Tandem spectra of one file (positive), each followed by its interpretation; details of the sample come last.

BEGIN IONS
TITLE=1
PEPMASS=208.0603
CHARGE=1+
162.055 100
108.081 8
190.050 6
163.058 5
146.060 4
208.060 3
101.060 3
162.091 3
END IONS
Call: Likely formula C10H9NO4 ([M+H]+, ion C10H10NO4+). tR 0.6 min.
Peaks:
  208.060: C10H10NO4+ (precursor)
  190.050: C10H8NO3+
  162.055: C9H8NO2+
  146.060: C9H8NO+
  108.081: C7H10N+
Candidates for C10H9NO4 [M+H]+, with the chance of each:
  2-(6-hydroxy-2-oxo-1,3-dihydroindol-3-yl)acetic acid, O=C(O)CC1C(=O)Nc2cc(O)ccc21 0.08
  2-(7-hydroxy-2-oxo-1,3-dihydroindol-3-yl)acetic acid, O=C(O)CC1C(=O)Nc2c(O)cccc21 0.07
  2-(5-hydroxy-2-oxo-1,3-dihydroindol-3-yl)acetic acid, O=C(O)CC1C(=O)Nc2ccc(O)cc21 (in silico) 0.05
  something else 0.80

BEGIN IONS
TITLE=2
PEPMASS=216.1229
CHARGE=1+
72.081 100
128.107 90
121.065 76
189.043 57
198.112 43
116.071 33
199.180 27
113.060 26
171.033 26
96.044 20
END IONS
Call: The ion is C10H18NO4+. tR 0.6 min.
Peaks:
  198.112: C10H16NO3+
  128.107: C7H14NO+
  121.065: C8H9O+
  116.071: C5H10NO2+
  113.060: C6H9O2+
  96.044: C5H6NO+
  72.081: C4H10N+

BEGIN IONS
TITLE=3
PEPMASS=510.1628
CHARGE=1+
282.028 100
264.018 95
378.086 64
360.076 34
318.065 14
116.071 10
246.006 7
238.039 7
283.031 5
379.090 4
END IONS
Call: No annotation. tR 0.7 min.

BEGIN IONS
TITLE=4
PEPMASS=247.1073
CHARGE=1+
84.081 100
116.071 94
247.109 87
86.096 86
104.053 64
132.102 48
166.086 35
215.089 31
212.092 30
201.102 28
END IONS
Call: Unassigned. tR 0.7 min.

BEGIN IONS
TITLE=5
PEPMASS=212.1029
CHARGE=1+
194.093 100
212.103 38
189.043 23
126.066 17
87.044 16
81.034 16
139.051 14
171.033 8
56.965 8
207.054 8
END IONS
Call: Likely formula C9H13N3O3 ([M+H]+, ion C9H14N3O3+). tR 0.8 min.
Peaks:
  212.103: C9H14N3O3+ (precursor)
  194.093: C9H12N3O2+
  126.066: C5H8N3O+
  87.044: C4H7O2+
  81.034: C5H5O+
Candidates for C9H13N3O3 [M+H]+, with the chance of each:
  Nc1cc(OCCCC(=O)O)cc(N)n1 (in silico) 0.11
  something else 0.89

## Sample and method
Species: Homo sapiens
Acquired on: Q Exactive
Study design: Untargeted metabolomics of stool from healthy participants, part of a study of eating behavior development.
Sample metadata: method: C18 RP-UHPLC, Q Exactive, positive mode; extract: ethanol-water (9:1); material: stool; clinical group: healthy
Dataset: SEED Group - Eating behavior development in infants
Keywords: Metabolomics
Accession: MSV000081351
